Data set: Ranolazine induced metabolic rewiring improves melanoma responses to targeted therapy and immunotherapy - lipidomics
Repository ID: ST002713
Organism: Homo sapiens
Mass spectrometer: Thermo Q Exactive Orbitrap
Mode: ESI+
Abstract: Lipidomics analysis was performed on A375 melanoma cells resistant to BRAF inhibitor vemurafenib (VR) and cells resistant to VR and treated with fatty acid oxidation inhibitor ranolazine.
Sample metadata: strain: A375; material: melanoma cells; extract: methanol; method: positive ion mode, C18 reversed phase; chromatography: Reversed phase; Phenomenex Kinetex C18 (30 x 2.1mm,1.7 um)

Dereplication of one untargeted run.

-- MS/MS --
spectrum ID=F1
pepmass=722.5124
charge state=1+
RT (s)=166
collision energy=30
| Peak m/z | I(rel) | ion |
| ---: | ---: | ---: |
| 67.0552 | 14 | C5H7+ |
| 79.0550 | 14 | C6H7+ |
| 81.0709 | 13 | C6H9+ |
| 91.0550 | 12 | C7H7+ |
| 93.0705 | 18 | C7H9+ |
| 95.0863 | 13 | C7H11+ |
| 184.0735 | 100 | C5H15NO4P+ |
| 185.0772 | 28 |  |
| 359.2582 | 24 |  |
| 364.2623 | 16 | C18H39NO4P+ |
Result: Composition C41H73NO7P+; not identified further.

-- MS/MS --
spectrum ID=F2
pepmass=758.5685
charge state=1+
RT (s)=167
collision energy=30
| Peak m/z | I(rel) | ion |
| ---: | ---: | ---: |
| 86.0972 | 8 | C5H12N+ |
| 125.0000 | 4 |  |
| 184.0734 | 100 | C5H15NO4P+ |
Result: Level 3: PC 34:2 | C42H80NO8P | [M+H]+. Sum composition; the individual chains are not resolved.

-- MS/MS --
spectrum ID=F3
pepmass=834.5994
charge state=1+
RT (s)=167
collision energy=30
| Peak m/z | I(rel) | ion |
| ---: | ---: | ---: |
| 86.0971 | 9 | C5H12N+ |
| 125.0003 | 3 |  |
| 184.0735 | 100 | C5H15NO4P+ |
Result: phosphatidylcholine; PC 40:6; C48H84NO8P; [M+H]+. Sum composition; the individual chains are not resolved.

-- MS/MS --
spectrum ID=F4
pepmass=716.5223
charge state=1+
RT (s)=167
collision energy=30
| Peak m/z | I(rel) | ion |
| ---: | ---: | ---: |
| 67.0551 | 3 |  |
| 69.0708 | 4 | C5H9+ |
| 81.0707 | 5 | C6H9+ |
| 83.0862 | 5 | C6H11+ |
| 86.0971 | 8 | C5H12N+ |
| 95.0862 | 5 | C7H11+ |
| 97.1016 | 3 |  |
| 121.1017 | 4 |  |
| 184.0735 | 100 | C5H15NO4P+ |
| 575.5039 | 24 |  |
Result: Composition C39H75NO8P+; not identified further.

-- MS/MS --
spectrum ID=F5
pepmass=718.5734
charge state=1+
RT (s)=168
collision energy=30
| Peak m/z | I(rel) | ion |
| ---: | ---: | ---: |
| 86.0972 | 7 | C5H12N+ |
| 125.0002 | 3 |  |
| 184.0735 | 100 | C5H15NO4P+ |
Result: ether phosphatidylcholine; PC O-32:1; C40H80NO7P; [M+H]+. Sum composition; the individual chains are not resolved.

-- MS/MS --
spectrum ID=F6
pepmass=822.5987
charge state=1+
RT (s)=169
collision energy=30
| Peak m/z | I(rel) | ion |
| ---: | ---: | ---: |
| 86.0972 | 10 | C5H12N+ |
| 92.1010 | 11 |  |
| 92.1075 | 5 |  |
| 125.0004 | 3 |  |
| 184.0736 | 100 | C5H15NO4P+ |
Result: Composition C47H85NO8P+; not identified further. Likely class: Glycerophospholipids.

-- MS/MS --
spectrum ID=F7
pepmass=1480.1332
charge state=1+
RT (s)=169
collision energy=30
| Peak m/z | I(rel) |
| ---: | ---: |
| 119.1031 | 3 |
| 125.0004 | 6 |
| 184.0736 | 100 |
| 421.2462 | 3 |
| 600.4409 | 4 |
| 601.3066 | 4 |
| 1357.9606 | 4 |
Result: No confident match or formula.

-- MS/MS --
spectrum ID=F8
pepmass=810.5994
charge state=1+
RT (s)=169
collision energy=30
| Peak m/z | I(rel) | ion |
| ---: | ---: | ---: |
| 86.0972 | 9 | C5H12N+ |
| 125.0002 | 3 |  |
| 184.0735 | 100 | C5H15NO4P+ |
Result: [M+H]+ of PC 38:4, C46H84NO8P (rule-based lipid annotation). Only the total of carbons and double bonds is known.

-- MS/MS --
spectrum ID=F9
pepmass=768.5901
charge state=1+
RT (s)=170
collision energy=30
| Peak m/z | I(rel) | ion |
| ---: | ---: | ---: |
| 86.0971 | 8 | C5H12N+ |
| 125.0003 | 3 |  |
| 184.0735 | 100 | C5H15NO4P+ |
Result: Lipid: PC O-36:4 (C44H82NO7P, [M+H]+).

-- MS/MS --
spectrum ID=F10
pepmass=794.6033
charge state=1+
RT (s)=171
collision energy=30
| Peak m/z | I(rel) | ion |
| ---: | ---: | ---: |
| 86.0972 | 9 | C5H12N+ |
| 125.0002 | 4 |  |
| 184.0735 | 100 | C5H15NO4P+ |
Result: [M+H]+ of PC O-38:5, C46H84NO7P (rule-based lipid annotation).

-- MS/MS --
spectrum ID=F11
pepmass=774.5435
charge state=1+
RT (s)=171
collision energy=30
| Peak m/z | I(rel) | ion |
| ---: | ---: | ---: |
| 67.0551 | 12 | C5H7+ |
| 79.0550 | 12 | C6H7+ |
| 81.0707 | 12 | C6H9+ |
| 91.0549 | 12 | C7H7+ |
| 93.0705 | 13 | C7H9+ |
| 95.0862 | 11 | C7H11+ |
| 184.0735 | 100 | C5H15NO4P+ |
| 185.0769 | 17 |  |
| 385.2739 | 29 | C18H42O6P+ |
| 390.2760 | 11 |  |
Result: Composition C45H77NO7P+; not identified further.

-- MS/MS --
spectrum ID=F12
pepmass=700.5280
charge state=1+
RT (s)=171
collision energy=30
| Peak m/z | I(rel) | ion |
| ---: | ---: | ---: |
| 67.0551 | 22 | C5H7+ |
| 69.0706 | 22 | C5H9+ |
| 81.0706 | 26 | C6H9+ |
| 83.0863 | 24 | C6H11+ |
| 92.1000 | 23 |  |
| 92.1059 | 25 |  |
| 95.0861 | 36 | C7H11+ |
| 264.2693 | 100 | C18H34N+ |
| 311.2575 | 51 |  |
| 337.2745 | 81 | C21H37O3+ |
Result: Composition C39H75NO7P+; not identified further.

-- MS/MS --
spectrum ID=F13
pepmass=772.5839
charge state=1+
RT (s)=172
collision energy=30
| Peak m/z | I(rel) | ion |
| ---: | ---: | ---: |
| 86.0972 | 8 | C5H12N+ |
| 125.0001 | 3 |  |
| 184.0735 | 100 | C5H15NO4P+ |
Result: Composition C43H83NO8P+; not identified further.

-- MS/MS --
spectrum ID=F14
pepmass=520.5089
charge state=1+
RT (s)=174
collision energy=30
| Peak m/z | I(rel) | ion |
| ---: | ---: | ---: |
| 82.0658 | 2 |  |
| 252.2693 | 11 | C17H34N+ |
| 264.2687 | 100 |  |
| 282.2797 | 12 | C18H36NO+ |
Result: [M+H-H2O]+ of Cer 18:1;O2/16:0, C34H67NO3 (rule-based lipid annotation).

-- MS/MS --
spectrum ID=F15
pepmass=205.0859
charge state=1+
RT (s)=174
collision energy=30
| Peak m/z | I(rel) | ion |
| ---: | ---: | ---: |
| 57.0709 | 34 | C4H9+ |
| 64.0733 | 3 |  |
| 149.0236 | 100 | C8H5O3+ |
| 169.9908 | 4 |  |
Result: Composition C12H13O3+; not identified further. Likely class: Benzene and substituted derivatives.
Possible structures for C12H14O4 [M+H-H2O]+ (probability): Monobutyl phthalate, CCCCOC(=O)c1ccccc1C(=O)O 0.30 | Diethyl phthalate, CCOC(=O)c1ccccc1C(=O)OCC 0.10 | something else 0.60

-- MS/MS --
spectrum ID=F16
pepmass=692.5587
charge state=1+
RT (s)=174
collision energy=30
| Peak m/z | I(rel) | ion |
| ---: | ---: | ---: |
| 86.0971 | 6 | C5H12N+ |
| 92.1040 | 8 |  |
| 125.0000 | 3 |  |
| 184.0735 | 100 | C5H15NO4P+ |
| 537.9275 | 2 |  |
| 551.5001 | 4 |  |
Result: Lipid: PC O-30:0 (C38H78NO7P, [M+H]+). Sum composition; the individual chains are not resolved.

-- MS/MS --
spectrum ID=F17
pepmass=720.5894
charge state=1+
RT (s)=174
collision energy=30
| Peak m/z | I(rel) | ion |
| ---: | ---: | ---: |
| 86.0971 | 7 | C5H12N+ |
| 125.0002 | 3 |  |
| 184.0735 | 100 | C5H15NO4P+ |
Result: Level 3: PC O-32:0 | C40H82NO7P | [M+H]+. Sum composition; the individual chains are not resolved.

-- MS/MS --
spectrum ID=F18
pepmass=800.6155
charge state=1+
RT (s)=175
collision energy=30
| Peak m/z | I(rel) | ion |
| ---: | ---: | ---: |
| 86.0972 | 8 | C5H12N+ |
| 125.0001 | 3 |  |
| 184.0735 | 100 | C5H15NO4P+ |
Result: Composition C45H87NO8P+; not identified further.

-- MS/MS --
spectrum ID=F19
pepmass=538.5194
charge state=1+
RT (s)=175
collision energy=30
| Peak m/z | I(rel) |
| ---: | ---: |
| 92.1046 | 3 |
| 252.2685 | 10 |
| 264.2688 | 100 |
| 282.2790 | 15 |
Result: Lipid: Cer 18:1;O2/16:0 (C34H67NO3, [M+H]+). Double-bond positions are not determined.

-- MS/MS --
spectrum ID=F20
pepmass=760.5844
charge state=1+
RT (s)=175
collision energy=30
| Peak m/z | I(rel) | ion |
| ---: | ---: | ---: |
| 86.0972 | 8 | C5H12N+ |
| 125.0001 | 3 |  |
| 184.0735 | 100 | C5H15NO4P+ |
Result: Ion C42H83NO8P+, likely [M+H]+ of C42H82NO8P; structure open. Likely class: Glycerophospholipids.
